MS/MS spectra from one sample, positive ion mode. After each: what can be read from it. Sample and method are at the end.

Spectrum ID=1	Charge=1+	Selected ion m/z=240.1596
81.034 (6) [C5H5O+]
84.081 (8) [C5H10N+]
89.060 (7)
104.071 (7) [C4H10NO2+]
124.076 (7) [C7H10NO+]
126.091 (9) [C7H12NO+]
133.101 (10) [C10H13+]
135.117 (7) [C10H15+]
154.086 (69) [C8H12NO2+ loss of C5H10O]
161.096 (43) [C11H13O+ loss of C2H9NO2]
176.107 (7) [C11H14NO+ loss of C2H8O2]
179.108 (6)
179.994 (30)
194.082 (7)
194.118 (60) [C11H16NO2+ loss of C2H6O]
194.155 (7)
204.138 (24) [C13H18NO+ loss of 2 H2O]
207.989 (29)
222.078 (6)
222.114 (14)
222.149 (112) [C13H20NO2+ loss of H2O]
240.160 (1000) [C13H22NO3+ (precursor)]
END
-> Composition C13H22NO3+; not identified further. Retention 1.3 min.

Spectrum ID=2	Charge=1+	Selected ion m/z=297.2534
69.070 (41) [C5H9+]
70.065 (15)
72.081 (247) [C4H10N+]
81.070 (187) [C6H9+]
84.081 (26)
89.060 (20)
99.080 (144) [C6H11O+]
109.065 (293) [C7H9O+]
122.071 (148)
138.128 (18)
140.143 (48) [C9H18N+]
141.091 (1000) [C8H13O2+]
157.170 (20)
210.149 (30)
212.164 (60) [C12H22NO2+ loss of C5H11N]
226.180 (111) [C13H24NO2+ loss of C4H9N]
229.191 (16)
269.109 (11)
280.227 (49) [C17H30NO2+ loss of NH3]
297.253 (119) [C17H33N2O2+ (precursor)]
END
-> Composition C17H33N2O2+; not identified further. Retention 4.1 min.

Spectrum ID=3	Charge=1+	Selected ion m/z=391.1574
319.172 (15)
331.136 (10)
333.152 (439) [C13H26NaO8+ loss of C2H2O2]
334.155 (52)
373.179 (5)
391.157 (1000) [C15H28NaO10+ (precursor)]
END
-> Likely formula C15H28O10 ([M+Na]+, ion C15H28NaO10+). Retention 6.1 min.
Structure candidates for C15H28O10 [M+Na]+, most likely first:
- COC(=O)COCCOCCOCCOCCOCCOCC(=O)O, p=0.43
- something else, p=0.57

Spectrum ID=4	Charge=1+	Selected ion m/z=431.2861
69.069 (31)
72.081 (821) [C4H10N+]
86.096 (1000) [C5H12N+]
117.054 (57) [C5H9O3+]
118.086 (40) [C5H12NO2+]
122.071 (31)
123.079 (31)
132.102 (135) [C6H14NO2+]
143.027 (37)
159.113 (855) [C7H15N2O2+]
169.097 (37)
173.129 (295) [C8H17N2O2+]
183.113 (235) [C9H15N2O2+]
185.165 (44) [C10H21N2O+]
187.108 (430) [C8H15N2O3+]
199.181 (205) [C11H23N2O+]
201.124 (247) [C9H17N2O3+]
205.118 (95) [C8H17N2O4+]
227.176 (30)
231.170 (315) [C11H23N2O3+]
282.181 (48) [C14H24N3O3+]
300.194 (31)
END
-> Likely formula C20H38N4O6 ([M+H]+, ion C20H39N4O6+). Retention 7.3 min.

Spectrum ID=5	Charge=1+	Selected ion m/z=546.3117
59.049 (59) [C3H7O+]
87.044 (67) [C4H7O2+]
89.060 (94) [C4H9O2+]
103.039 (518) [C4H7O3+]
117.055 (1000) [C5H9O3+]
122.071 (162)
123.080 (67) [C8H11O+]
133.087 (75) [C6H13O3+]
161.081 (50) [C7H13O4+]
END
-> Likely formula C23H44O13 ([M+NH4]+, ion C23H48NO13+). Retention 7.6 min.
Structure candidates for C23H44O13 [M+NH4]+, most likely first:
- CCOC(=O)COCCOCCOCCOCCOCCOCCOCCOCCOCC(=O)OC (in silico), p=0.13
- COC(=O)CCOCCOCCOCCOCCOCCOCCOCCOCCOCC(=O)OC, p=0.08
- COC(=O)COCCOCCOCCOCCOCCOCCOCCOCCOCCOC(C)=O, p=0.06
- CCOC(=O)CCOCCOCCOCCOCCOCCOCCOCCOCCOCC(=O)O, p=0.04
- COC(=O)CCOCCOCCOCCOCCOCCOCCOCCOCCOCCC(=O)O, p=0.03
- something else, p=0.66

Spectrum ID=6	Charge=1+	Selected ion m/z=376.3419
67.054 (44) [C5H7+]
81.070 (183) [C6H9+]
83.085 (41) [C6H11+]
93.070 (43) [C7H9+]
95.085 (236) [C7H11+]
97.101 (47) [C7H13+]
107.085 (62) [C8H11+]
109.101 (204) [C8H13+]
121.101 (70) [C9H13+]
123.117 (109) [C9H15+]
135.117 (100) [C10H15+]
149.133 (91) [C11H17+]
163.148 (68) [C12H19+]
292.300 (78) [C20H38N+ loss of CH8O4]
304.300 (72) [C21H38N+ loss of H8O4]
322.311 (1000) [C21H40NO+ loss of 3 H2O]
323.314 (257)
340.321 (726) [C21H42NO2+ loss of 2 H2O]
341.325 (208)
358.332 (202) [C21H44NO3+ loss of H2O]
359.234 (107)
359.335 (56)
END
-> Composition C21H46NO4+; not identified further. Retention 8.7 min.

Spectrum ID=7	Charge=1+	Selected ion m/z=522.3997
81.070 (29)
83.086 (19)
85.028 (31)
95.085 (44) [C7H11+]
97.101 (16)
109.101 (34)
123.117 (17)
127.039 (15)
294.316 (95) [C20H40N+]
306.316 (69)
324.278 (27)
324.294 (29)
324.326 (1000) [C21H42NO+]
325.330 (173)
342.337 (372) [C21H44NO2+]
343.340 (69)
360.348 (99) [C21H46NO3+]
361.351 (16)
366.337 (30)
432.347 (18)
450.358 (23)
468.369 (18)
END
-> Likely formula C27H55NO8 ([M+H]+, ion C27H56NO8+). Retention 8.7 min.

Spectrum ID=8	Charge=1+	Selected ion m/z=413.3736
81.072 (37)
95.081 (24)
95.087 (69)
97.103 (24)
109.103 (69)
123.119 (42)
137.132 (31)
149.132 (22)
184.169 (27)
294.315 (51) [C20H40N+]
306.315 (148) [C21H40N+]
307.322 (29)
324.326 (481) [C21H42NO+ loss of C3H7NO2]
325.329 (115)
342.337 (42) [C21H44NO2+ loss of C3H5NO]
348.326 (36)
365.353 (77) [C23H45N2O+ loss of CH4O2]
377.352 (182) [C24H45N2O+ loss of 2 H2O]
378.359 (47)
395.363 (1000) [C24H47N2O2+ loss of H2O]
396.366 (282)
413.374 (211) [C24H49N2O3+ (precursor)]
END
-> Likely formula C24H48N2O3 ([M+H]+, ion C24H49N2O3+). Retention 10.2 min.

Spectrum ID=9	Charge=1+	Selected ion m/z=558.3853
69.069 (29)
72.080 (86) [C4H10N+]
86.096 (1000) [C5H12N+]
110.096 (56) [C7H12N+]
122.071 (35)
146.117 (436) [C7H16NO2+]
159.113 (616) [C7H15N2O2+]
173.128 (342) [C8H17N2O2+]
183.113 (34)
187.107 (180) [C8H15N2O3+]
199.180 (695) [C11H23N2O+]
201.123 (162) [C9H17N2O3+]
227.175 (353) [C12H23N2O2+]
245.186 (127) [C12H25N2O3+]
282.183 (31)
296.197 (291) [C15H26N3O3+]
314.208 (112) [C15H28N3O4+]
END
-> Likely formula C27H51N5O7 ([M+H]+, ion C27H52N5O7+). Retention 10.4 min.

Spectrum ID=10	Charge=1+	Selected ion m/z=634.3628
59.049 (115) [C3H7O+]
73.064 (29)
89.059 (63) [C4H9O2+]
103.039 (725) [C4H7O3+]
117.054 (1000) [C5H9O3+]
122.071 (35)
131.070 (630) [C6H11O3+]
133.085 (33)
161.080 (35)
175.096 (33)
END
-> Likely formula C27H52O15 ([M+NH4]+, ion C27H56NO15+). Retention 10.5 min.
Structure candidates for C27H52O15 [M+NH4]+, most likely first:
- COC(=O)COCCOCCOCCOCCOCCOCCOCCOCCOCCOCCOCCOC(C)=O, p=0.17
- COC(=O)CCOCCOCCOCCOCCOCCOCCOCCOCCOCCOCCOCC(=O)OC, p=0.14
- CCOC(=O)COCCOCCOCCOCCOCCOCCOCCOCCOCCOCCOCC(=O)OC (in silico), p=0.13
- something else, p=0.56

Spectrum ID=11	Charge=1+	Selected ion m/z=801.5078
86.096 (887) [C5H12N+]
146.118 (207) [C7H16NO2+]
155.118 (144) [C8H15N2O+]
157.097 (360) [C7H13N2O2+]
159.113 (276) [C7H15N2O2+]
173.128 (317) [C8H17N2O2+]
185.164 (102) [C10H21N2O+]
187.108 (166) [C8H15N2O3+]
199.181 (137) [C11H23N2O+]
201.124 (212) [C9H17N2O3+]
226.119 (877) [C10H16N3O3+]
227.175 (103) [C12H23N2O2+]
230.148 (100)
240.134 (470) [C11H18N3O3+]
244.129 (1000) [C10H18N3O4+]
258.145 (221) [C11H20N3O4+]
311.208 (495) [C15H27N4O3+]
312.190 (136) [C13H24N6O3+•]
313.152 (127) [C14H17N8O+]
329.218 (333) [C15H29N4O4+]
339.202 (386) [C16H27N4O4+]
357.213 (116) [C16H29N4O5+]
END
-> Composition C37H69N8O11+; not identified further. Retention 10.7 min.

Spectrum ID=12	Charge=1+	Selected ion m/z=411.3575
81.070 (350) [C6H9+]
93.070 (135) [C7H9+]
95.085 (502) [C7H11+]
107.085 (233) [C8H11+]
109.101 (364) [C8H13+]
121.101 (277) [C9H13+]
123.117 (204) [C9H15+]
135.117 (302) [C10H15+]
137.132 (151) [C10H17+]
149.132 (269) [C11H17+]
156.102 (267) [C8H14NO2+]
163.148 (252) [C12H19+]
213.196 (169) [C12H25N2O+]
239.212 (539) [C14H27N2O+]
292.299 (140) [C20H38N+]
304.300 (410) [C21H38N+]
322.311 (719) [C21H40NO+ loss of C3H7NO2]
324.327 (140)
346.311 (147) [C23H40NO+ loss of CH7NO2]
363.337 (394) [C23H43N2O+ loss of CH4O2]
375.337 (852) [C24H43N2O+ loss of 2 H2O]
393.348 (1000) [C24H45N2O2+ loss of H2O]
END
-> Composition C24H47N2O3+; not identified further. Retention 11.9 min.

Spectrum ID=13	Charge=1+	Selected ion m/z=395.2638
59.049 (42) [C3H7O+]
73.065 (1000) [C4H9O+]
85.065 (25)
87.044 (162) [C4H7O2+]
115.039 (46) [C5H7O3+]
145.086 (607) [C7H13O3+]
149.023 (16)
172.108 (20)
193.049 (44)
237.076 (83)
281.102 (38)
END
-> Tentative composition C19H39O8+. Retention 12.6 min.

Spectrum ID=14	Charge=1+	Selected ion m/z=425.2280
69.070 (44) [C5H9+]
86.096 (482) [C5H12N+]
97.065 (24)
99.044 (51) [C5H7O2+]
107.085 (23)
111.080 (36)
114.055 (124) [C5H8NO2+]
115.039 (221) [C5H7O3+]
125.023 (462) [C6H5O3+]
133.101 (22)
139.075 (34)
142.050 (126) [C6H8NO3+]
151.076 (27)
154.050 (23)
156.102 (1000) [C8H14NO2+]
157.050 (429) [C7H9O4+]
174.076 (97) [C7H12NO4+]
182.118 (347) [C10H16NO2+]
210.113 (626) [C11H16NO3+]
242.139 (560) [C12H20NO4+]
252.159 (34)
425.234 (33)
END
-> Likely formula C21H32N2O7 ([M+H]+, ion C21H33N2O7+). Retention 13.7 min.

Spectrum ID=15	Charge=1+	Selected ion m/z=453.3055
59.049 (34)
73.065 (1000) [C4H9O+]
85.065 (40)
87.044 (182) [C4H7O2+]
117.091 (11)
121.065 (12)
135.080 (11)
145.086 (723) [C7H13O3+]
150.092 (53)
157.101 (10)
171.117 (12)
195.118 (10)
END
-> Tentative composition C22H45O9+. This ion alone may not settle the call. Retention 14.1 min.

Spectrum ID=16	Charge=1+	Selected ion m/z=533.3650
117.054 (8) [C5H9O3+]
349.182 (9) [C14H30NaO8+]
461.272 (8) [C21H42NaO9+ loss of C5H12]
533.365 (1000) [C26H54NaO9+ (precursor)]
END
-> Likely formula C26H54O9 ([M+Na]+, ion C26H54NaO9+). This ion alone may not settle the call. Retention 14.5 min.

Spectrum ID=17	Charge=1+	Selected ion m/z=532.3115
59.049 (77) [C3H7O+]
83.085 (47) [C6H11+]
111.080 (61) [C7H11O+]
117.055 (1000) [C5H9O3+]
121.065 (80) [C8H9O+]
129.091 (101) [C7H13O2+]
147.044 (531) [C9H7O2+]
147.079 (30)
149.060 (87) [C9H9O2+]
161.081 (56) [C7H13O4+]
165.090 (27)
175.075 (27)
191.070 (35)
193.086 (32)
213.128 (62) [C15H17O+]
231.138 (559) [C15H19O2+]
235.097 (69) [C13H15O4+]
275.164 (221) [C17H23O3+]
293.175 (44) [C17H25O4+]
319.191 (32)
363.217 (38)
497.274 (73) [C26H41O9+ loss of H2O + NH3]
END
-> Likely formula C26H42O10 ([M+NH4]+, ion C26H46NO10+). Retention 14.6 min.

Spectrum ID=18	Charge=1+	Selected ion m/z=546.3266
59.049 (79) [C3H7O+]
87.044 (35)
97.101 (82) [C7H13+]
117.054 (1000) [C5H9O3+]
118.058 (46)
121.065 (110) [C8H9O+]
143.106 (215) [C8H15O2+]
161.081 (50) [C7H13O4+]
161.096 (240) [C11H13O+]
165.091 (36)
185.096 (32)
187.111 (72) [C13H15O+]
189.091 (87) [C12H13O2+]
212.119 (41)
227.143 (200) [C16H19O+]
245.153 (300) [C16H21O2+]
246.157 (54)
271.169 (38)
289.180 (217) [C18H25O3+]
290.183 (37)
475.287 (307)
511.288 (43)
END
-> Likely formula C27H44O10 ([M+NH4]+, ion C27H48NO10+). Retention 15.4 min.

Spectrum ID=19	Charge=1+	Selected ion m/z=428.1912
73.065 (1000) [C4H9O+]
87.044 (146) [C4H7O2+]
142.149 (30)
145.086 (526) [C7H13O3+]
149.023 (147) [C8H5O3+]
163.039 (129) [C9H7O3+]
189.053 (55)
189.127 (35)
204.053 (30)
205.834 (29)
221.081 (214) [C12H13O4+]
227.894 (28)
249.076 (229) [C13H13O5+]
267.086 (163) [C13H15O6+]
307.118 (304) [C16H19O6+]
311.113 (34)
336.670 (28)
387.237 (33)
END
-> Likely formula C20H26O9 ([M+NH4]+, ion C20H30NO9+). Retention 15.5 min.

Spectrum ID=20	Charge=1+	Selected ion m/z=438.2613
69.070 (108) [C5H9+]
81.070 (74) [C6H9+]
83.085 (109) [C6H11+]
93.070 (40) [C7H9+]
95.085 (93) [C7H11+]
97.101 (60) [C7H13+]
107.085 (34)
109.101 (115) [C8H13+]
121.101 (92) [C9H13+]
123.117 (67) [C9H15+]
135.117 (107) [C10H15+]
139.111 (32)
146.982 (42)
149.023 (89) [C8H5O3+]
149.132 (111) [C11H17+]
150.026 (46)
157.047 (39)
237.049 (32)
253.107 (32)
266.248 (51) [C17H32NO+]
297.243 (1000) [C18H33O3+]
337.142 (34)
END
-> Composition C20H41NO7P+; not identified further. Likely class: Glycerophospholipids. Retention 15.8 min.

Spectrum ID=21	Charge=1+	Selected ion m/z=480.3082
60.080 (12)
86.096 (92) [C5H12N+]
104.107 (366) [C5H14NO+]
125.000 (42) [C2H6O4P+]
184.073 (1000) [C5H15NO4P+]
258.110 (12)
297.243 (48) [C18H33O3+]
462.304 (15)
480.302 (121)
END
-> LPC 15:1, C23H46NO7P, [M+H]+; lysophosphatidylcholine by its class-specific fragments. Retention 16.3 min.

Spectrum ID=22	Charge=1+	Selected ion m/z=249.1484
115.039 (79)
119.085 (50) [C9H11+]
133.101 (56) [C10H13+]
135.117 (90) [C10H15+]
147.080 (43) [C10H11O+]
147.117 (46) [C11H15+]
157.102 (40) [C12H13+ loss of C3H8O3]
161.096 (49) [C11H13O+ loss of C4H8O2]
171.117 (85) [C13H15+ loss of C2H6O3]
175.075 (40) [C11H11O2+ loss of C4H10O]
175.112 (49) [C12H15O+ loss of C3H6O2]
179.070 (67) [C10H11O3+ loss of C5H10]
185.133 (45) [C14H17+ loss of CH2O2 + H2O]
189.092 (40)
189.127 (428) [C13H17O+ loss of C2H4O2]
193.086 (48) [C11H13O3+ loss of C4H8]
203.143 (181) [C14H19O+ loss of CH2O2]
204.101 (45)
207.118 (43)
221.132 (44)
231.138 (274) [C15H19O2+ loss of H2O]
249.146 (1000) [C15H21O3+ (precursor)]
END
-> C15H20O3, [M+H]+: Terrecyclic Acid or an isomer (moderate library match). C=C1C(=O)CC2C3CCC(C(=O)O)C12CC3(C)C. Retention 16.3 min.

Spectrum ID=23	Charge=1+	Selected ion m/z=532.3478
57.070 (23)
59.049 (63) [C3H7O+]
87.044 (52) [C4H7O2+]
89.059 (31)
117.055 (1000) [C5H9O3+]
121.065 (97) [C8H9O+]
131.071 (24)
133.065 (130) [C9H9O+]
133.087 (22)
135.080 (71) [C9H11O+]
147.081 (141) [C10H11O+]
149.096 (23)
161.081 (53) [C7H13O4+]
161.094 (35)
165.091 (38)
175.112 (133) [C12H15O+]
191.107 (22)
201.127 (31)
219.138 (50) [C14H19O2+]
231.174 (197) [C16H23O+]
249.186 (24)
275.201 (110) [C18H27O2+]
END
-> Likely formula C27H46O9 ([M+NH4]+, ion C27H50NO9+). Retention 16.7 min.

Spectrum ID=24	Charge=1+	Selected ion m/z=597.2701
184.073 (94)
421.237 (80)
422.244 (42) [C25H32N3O3+]
451.213 (125) [C28H27N4O2+]
452.216 (45)
465.228 (366) [C29H29N4O2+]
466.234 (216) [C26H32N3O5+]
479.243 (48)
480.253 (48) [C32H34NO3+]
494.268 (149) [C33H36NO3+]
495.269 (48)
509.291 (100) [C32H37N4O2+ loss of C2O4]
524.239 (46)
538.155 (58)
538.191 (89)
538.257 (1000)
539.261 (338)
551.283 (146)
552.286 (67)
553.212 (56)
553.298 (644)
554.285 (234)
END
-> Likely formula C34H36N4O6 ([M+H]+, ion C34H37N4O6+). Retention 17.5 min.

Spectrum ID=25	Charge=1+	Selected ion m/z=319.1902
97.028 (303) [C5H5O2+]
117.055 (26)
129.055 (65) [C6H9O3+]
133.101 (107) [C10H13+]
139.075 (42) [C8H11O2+]
161.096 (339) [C11H13O+]
171.117 (28)
175.112 (83) [C12H15O+]
189.127 (219) [C13H17O+]
190.135 (81)
191.144 (63) [C13H19O+]
193.049 (32)
199.148 (23)
217.122 (1000) [C14H17O2+]
227.143 (37)
241.159 (32)
247.131 (41)
259.169 (76) [C17H23O2+ loss of C2H4O2]
269.154 (109) [C18H21O2+ loss of CH6O2]
287.164 (188) [C18H23O3+ loss of CH4O]
301.182 (42)
319.192 (276) [C19H27O4+ (precursor)]
END
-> Composition C19H27O4+; not identified further. Retention 17.5 min.

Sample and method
Source given for the study: environmental samples
Acquired on: Q Exactive
Preparation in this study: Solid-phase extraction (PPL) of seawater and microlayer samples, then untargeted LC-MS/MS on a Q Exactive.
Setting: seaspray mesocosm
Material: total organic matter
Extract: solid-phase extraction (PPL)
Data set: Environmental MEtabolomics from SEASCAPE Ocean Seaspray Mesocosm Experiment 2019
